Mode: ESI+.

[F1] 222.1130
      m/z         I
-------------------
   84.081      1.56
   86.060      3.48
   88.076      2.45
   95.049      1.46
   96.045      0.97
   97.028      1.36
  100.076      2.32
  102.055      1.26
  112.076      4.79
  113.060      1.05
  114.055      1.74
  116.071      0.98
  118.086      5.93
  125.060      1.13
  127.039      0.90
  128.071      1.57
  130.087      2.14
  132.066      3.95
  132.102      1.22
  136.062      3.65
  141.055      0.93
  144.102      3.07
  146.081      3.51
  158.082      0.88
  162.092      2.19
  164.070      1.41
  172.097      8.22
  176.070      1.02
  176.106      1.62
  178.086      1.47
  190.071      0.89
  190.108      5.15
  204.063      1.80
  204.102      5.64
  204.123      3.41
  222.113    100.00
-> The ion is C12H16NO3+. RT = 0.9 min.
Annotated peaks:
  222.113: C12H16NO3+ precursor
  204.102: C12H14NO2+ loss of H2O
  178.086: C10H12NO2+ loss of C2H4O
  176.106: C11H14NO+ loss of CH2O2
  176.070: C10H10NO2+ loss of C2H6O
  172.097: C8H14NO3+ loss of C4H2
  164.070: C9H10NO2+ loss of C3H6O
  162.092: C10H12NO+ loss of C2H4O2
  158.082: C7H12NO3+ loss of C5H4
  146.081: C6H12NO3+ loss of C6H4
  141.055: C7H9O3+ loss of C5H7N
  132.066: C5H10NO3+ loss of C7H6
  130.087: C6H12NO2+ loss of C6H4O
  128.071: C6H10NO2+ loss of C6H6O
  127.039: C6H7O3+ loss of C6H9N
  125.060: C7H9O2+ loss of C5H7NO
  118.086: C5H12NO2+
  116.071: C5H10NO2+
  114.055: C5H8NO2+
  113.060: C6H9O2+
  112.076: C6H10NO+
  102.055: C4H8NO2+
  100.076: C5H10NO+
  97.028: C5H5O2+
  96.045: C5H6NO+
  95.049: C6H7O+
  88.076: C4H10NO+
  86.060: C4H8NO+
  84.081: C5H10N+

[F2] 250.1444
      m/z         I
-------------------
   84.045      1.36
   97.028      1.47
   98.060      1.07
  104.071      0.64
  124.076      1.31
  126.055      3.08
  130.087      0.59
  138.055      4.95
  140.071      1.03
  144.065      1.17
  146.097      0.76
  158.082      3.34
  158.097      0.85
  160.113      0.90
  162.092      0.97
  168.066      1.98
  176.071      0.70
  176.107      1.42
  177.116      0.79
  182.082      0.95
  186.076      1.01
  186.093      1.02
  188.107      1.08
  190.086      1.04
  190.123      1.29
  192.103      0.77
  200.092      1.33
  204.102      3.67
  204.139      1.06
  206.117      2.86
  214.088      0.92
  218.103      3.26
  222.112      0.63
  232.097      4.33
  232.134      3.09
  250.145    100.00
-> The ion is C14H20NO3+. RT = 0.7 min.
Annotated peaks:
  250.145: C14H20NO3+ precursor
  232.134: C14H18NO2+ loss of H2O
  222.112: C12H16NO3+ loss of C2H4
  206.117: C12H16NO2+ loss of C2H4O
  204.139: C13H18NO+ loss of CH2O2
  204.102: C12H14NO2+ loss of C2H6O
  192.103: C11H14NO2+ loss of C3H6O
  190.123: C12H16NO+ loss of C2H4O2
  190.086: C11H12NO2+ loss of C3H8O
  188.107: C12H14NO+ loss of C2H6O2
  182.082: C9H12NO3+ loss of C5H8
  177.116: C11H15NO+•
  176.107: C11H14NO+ loss of C3H6O2
  176.071: C10H10NO2+ loss of C4H10O
  168.066: C8H10NO3+ loss of C6H10
  162.092: C10H12NO+ loss of C4H8O2
  160.113: C11H14N+ loss of C3H6O3
  158.097: C11H12N+ loss of C3H8O3
  158.082: C7H12NO3+ loss of C7H8
  146.097: C10H12N+
  144.065: C6H10NO3+
  140.071: C7H10NO2+
  138.055: C7H8NO2+
  130.087: C6H12NO2+
  126.055: C6H8NO2+
  124.076: C7H10NO+
  104.071: C4H10NO2+
  98.060: C5H8NO+
  97.028: C5H5O2+
  84.045: C4H6NO+

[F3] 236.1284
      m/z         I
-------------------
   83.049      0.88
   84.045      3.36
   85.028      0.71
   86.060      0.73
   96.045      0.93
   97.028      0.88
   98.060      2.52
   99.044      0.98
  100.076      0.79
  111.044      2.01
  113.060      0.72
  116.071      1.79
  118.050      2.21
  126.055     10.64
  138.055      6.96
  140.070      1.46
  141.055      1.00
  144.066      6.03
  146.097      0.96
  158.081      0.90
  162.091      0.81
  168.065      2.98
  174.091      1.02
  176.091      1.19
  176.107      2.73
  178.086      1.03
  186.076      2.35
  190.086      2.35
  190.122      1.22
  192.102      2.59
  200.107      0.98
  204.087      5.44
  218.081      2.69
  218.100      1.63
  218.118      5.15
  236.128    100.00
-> The ion is C13H18NO3+. RT = 1.0 min.
Annotated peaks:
  236.128: C13H18NO3+ precursor
  218.118: C13H16NO2+ loss of H2O
  200.107: C13H14NO+ loss of 2 H2O
  192.102: C11H14NO2+ loss of C2H4O
  190.122: C12H16NO+ loss of CH2O2
  190.086: C11H12NO2+ loss of C2H6O
  178.086: C10H12NO2+ loss of C3H6O
  176.107: C11H14NO+ loss of C2H4O2
  174.091: C11H12NO+ loss of C2H6O2
  168.065: C8H10NO3+ loss of C5H8
  162.091: C10H12NO+ loss of C3H6O2
  158.081: C7H12NO3+ loss of C6H6
  146.097: C10H12N+ loss of C3H6O3
  144.066: C6H10NO3+ loss of C7H8
  141.055: C7H9O3+ loss of C6H9N
  140.070: C7H10NO2+ loss of C6H8O
  138.055: C7H8NO2+ loss of C6H10O
  126.055: C6H8NO2+
  118.050: C4H8NO3+
  116.071: C5H10NO2+
  113.060: C6H9O2+
  111.044: C6H7O2+
  100.076: C5H10NO+
  99.044: C5H7O2+
  98.060: C5H8NO+
  97.028: C5H5O2+
  96.045: C5H6NO+
  86.060: C4H8NO+
  85.028: C4H5O2+
  84.045: C4H6NO+
  83.049: C5H7O+

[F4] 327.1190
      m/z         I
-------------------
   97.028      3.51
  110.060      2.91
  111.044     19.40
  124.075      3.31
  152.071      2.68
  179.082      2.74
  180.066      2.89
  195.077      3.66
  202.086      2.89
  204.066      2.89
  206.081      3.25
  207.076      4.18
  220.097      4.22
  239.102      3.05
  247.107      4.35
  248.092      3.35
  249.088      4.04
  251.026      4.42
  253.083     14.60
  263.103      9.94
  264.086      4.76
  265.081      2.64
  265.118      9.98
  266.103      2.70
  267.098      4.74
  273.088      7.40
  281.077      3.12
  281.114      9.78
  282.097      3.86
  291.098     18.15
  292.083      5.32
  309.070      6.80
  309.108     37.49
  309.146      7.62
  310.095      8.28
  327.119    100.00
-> C14H19N2O7+; most likely C14H18N2O7 as [M+H]+. No structure assigned. RT = 1.0 min.
Annotated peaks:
  327.119: C14H19N2O7+ precursor
  309.108: C14H17N2O6+ loss of H2O
  291.098: C14H15N2O5+ loss of 2 H2O
  282.097: C13H16NO6+ loss of CH3NO
  281.114: C13H17N2O5+ loss of CH2O2
  281.077: C12H13N2O6+ loss of C2H6O
  273.088: C14H13N2O4+ loss of 3 H2O
  267.098: C12H15N2O5+ loss of C2H4O2
  266.103: C13H16NO5+ loss of CH3NO2
  265.118: C13H17N2O4+ loss of CH2O3
  265.081: C12H13N2O5+ loss of C2H6O2
  263.103: C13H15N2O4+ loss of CH2O2 + H2O
  253.083: C11H13N2O5+ loss of C3H6O2
  249.088: C12H13N2O4+ loss of C2H6O3
  248.092: C13H14NO4+ loss of CH5NO3
  247.107: C13H15N2O3+ loss of CH4O4
  239.102: C11H15N2O4+ loss of C3H4O3
  220.097: C12H14NO3+
  207.076: C10H11N2O3+
  206.081: C11H12NO3+
  204.066: C11H10NO3+
  202.086: C12H12NO2+
  195.077: C9H11N2O3+
  180.066: C9H10NO3+
  179.082: C9H11N2O2+
  152.071: C8H10NO2+
  124.075: C7H10NO+
  111.044: C6H7O2+
  110.060: C6H8NO+
  97.028: C5H5O2+

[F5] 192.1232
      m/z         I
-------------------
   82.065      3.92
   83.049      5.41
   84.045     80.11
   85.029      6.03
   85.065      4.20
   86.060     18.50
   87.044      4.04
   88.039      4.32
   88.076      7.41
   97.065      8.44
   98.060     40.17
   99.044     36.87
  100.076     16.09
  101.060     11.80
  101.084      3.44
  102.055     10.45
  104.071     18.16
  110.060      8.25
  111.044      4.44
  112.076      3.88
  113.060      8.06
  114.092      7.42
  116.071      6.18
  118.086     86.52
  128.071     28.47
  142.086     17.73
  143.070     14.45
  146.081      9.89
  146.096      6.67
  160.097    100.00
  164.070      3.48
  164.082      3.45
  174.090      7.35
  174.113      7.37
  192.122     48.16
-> The ion is C8H18NO4+. Class: Organooxygen compounds. RT = 1.0 min.
Annotated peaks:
  192.122: C8H18NO4+ precursor
  174.113: C8H16NO3+ loss of H2O
  160.097: C7H14NO3+ loss of CH4O
  146.081: C6H12NO3+ loss of C2H6O
  143.070: C7H11O3+ loss of CH7NO
  142.086: C7H12NO2+ loss of CH6O2
  128.071: C6H10NO2+ loss of C2H8O2
  118.086: C5H12NO2+ loss of C3H6O2
  116.071: C5H10NO2+ loss of C3H8O2
  114.092: C6H12NO+ loss of C2H6O3
  113.060: C6H9O2+ loss of C2H9NO2
  111.044: C6H7O2+ loss of C2H11NO2
  110.060: C6H8NO+ loss of C2H10O3
  104.071: C4H10NO2+ loss of C4H8O2
  102.055: C4H8NO2+ loss of C4H10O2
  101.060: C5H9O2+ loss of C3H9NO2
  100.076: C5H10NO+ loss of C3H8O3
  99.044: C5H7O2+ loss of C3H11NO2
  98.060: C5H8NO+ loss of C3H10O3
  97.065: C6H9O+ loss of C2H9NO3
  88.076: C4H10NO+
  88.039: C3H6NO2+
  87.044: C4H7O2+
  86.060: C4H8NO+
  85.065: C5H9O+
  85.029: C4H5O2+
  84.045: C4H6NO+
  83.049: C5H7O+

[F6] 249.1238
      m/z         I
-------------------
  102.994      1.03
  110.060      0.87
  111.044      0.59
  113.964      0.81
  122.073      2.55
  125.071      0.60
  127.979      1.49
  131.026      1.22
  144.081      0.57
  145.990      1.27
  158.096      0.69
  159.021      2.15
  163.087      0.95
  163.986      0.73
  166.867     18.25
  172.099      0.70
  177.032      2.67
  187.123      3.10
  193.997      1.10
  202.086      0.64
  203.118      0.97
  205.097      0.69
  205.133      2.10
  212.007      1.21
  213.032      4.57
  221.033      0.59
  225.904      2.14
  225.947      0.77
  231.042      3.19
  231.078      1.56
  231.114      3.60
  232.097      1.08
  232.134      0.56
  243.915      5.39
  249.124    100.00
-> No confident match or formula. RT = 0.7 min

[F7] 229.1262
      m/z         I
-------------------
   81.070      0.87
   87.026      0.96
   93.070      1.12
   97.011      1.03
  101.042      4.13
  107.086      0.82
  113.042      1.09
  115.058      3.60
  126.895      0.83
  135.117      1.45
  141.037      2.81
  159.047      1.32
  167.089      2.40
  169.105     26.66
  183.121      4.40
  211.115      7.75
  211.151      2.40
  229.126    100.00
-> The ion is C12H21O2S+. RT = 0.7 min.
Annotated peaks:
  229.126: C12H21O2S+ precursor
  211.115: C12H19OS+ loss of H2O
  183.121: C11H19S+ loss of CH2O2
  169.105: C10H17S+ loss of C2H4O2
  167.089: C10H15S+ loss of C2H6O2
  159.047: C7H11O2S+ loss of C5H10
  141.037: C7H9OS+ loss of C5H12O
  135.117: C10H15+ loss of C2H6O2S
  115.058: C6H11S+
  113.042: C6H9S+
  101.042: C5H9S+
  93.070: C7H9+

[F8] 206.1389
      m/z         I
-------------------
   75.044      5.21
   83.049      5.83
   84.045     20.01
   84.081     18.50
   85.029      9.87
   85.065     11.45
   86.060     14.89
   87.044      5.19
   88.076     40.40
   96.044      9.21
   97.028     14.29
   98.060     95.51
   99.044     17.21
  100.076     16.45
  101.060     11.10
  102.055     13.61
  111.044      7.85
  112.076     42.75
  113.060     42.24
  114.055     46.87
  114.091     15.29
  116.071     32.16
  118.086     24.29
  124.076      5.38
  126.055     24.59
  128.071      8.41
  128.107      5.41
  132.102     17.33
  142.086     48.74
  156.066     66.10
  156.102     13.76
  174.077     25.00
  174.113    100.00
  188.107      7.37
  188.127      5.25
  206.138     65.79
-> The ion is C9H20NO4+. RT = 1.0 min.
Annotated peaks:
  206.138: C9H20NO4+ precursor
  174.113: C8H16NO3+ loss of CH4O
  156.102: C8H14NO2+ loss of CH6O2
  142.086: C7H12NO2+ loss of C2H8O2
  132.102: C6H14NO2+ loss of C3H6O2
  128.107: C7H14NO+ loss of C2H6O3
  128.071: C6H10NO2+ loss of C3H10O2
  126.055: C6H8NO2+ loss of C3H12O2
  124.076: C7H10NO+ loss of C2H10O3
  118.086: C5H12NO2+ loss of C4H8O2
  116.071: C5H10NO2+ loss of C4H10O2
  114.091: C6H12NO+ loss of C3H8O3
  113.060: C6H9O2+ loss of C3H11NO2
  112.076: C6H10NO+ loss of C3H10O3
  111.044: C6H7O2+ loss of C3H13NO2
  102.055: C4H8NO2+
  101.060: C5H9O2+
  100.076: C5H10NO+
  99.044: C5H7O2+
  98.060: C5H8NO+
  97.028: C5H5O2+
  96.044: C5H6NO+
  88.076: C4H10NO+
  87.044: C4H7O2+
  86.060: C4H8NO+
  85.065: C5H9O+
  85.029: C4H5O2+
  84.081: C5H10N+
  84.045: C4H6NO+
  83.049: C5H7O+
  75.044: C3H7O2+

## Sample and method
Source given for the study: environmental samples
MS platform: Q Exactive
Preparation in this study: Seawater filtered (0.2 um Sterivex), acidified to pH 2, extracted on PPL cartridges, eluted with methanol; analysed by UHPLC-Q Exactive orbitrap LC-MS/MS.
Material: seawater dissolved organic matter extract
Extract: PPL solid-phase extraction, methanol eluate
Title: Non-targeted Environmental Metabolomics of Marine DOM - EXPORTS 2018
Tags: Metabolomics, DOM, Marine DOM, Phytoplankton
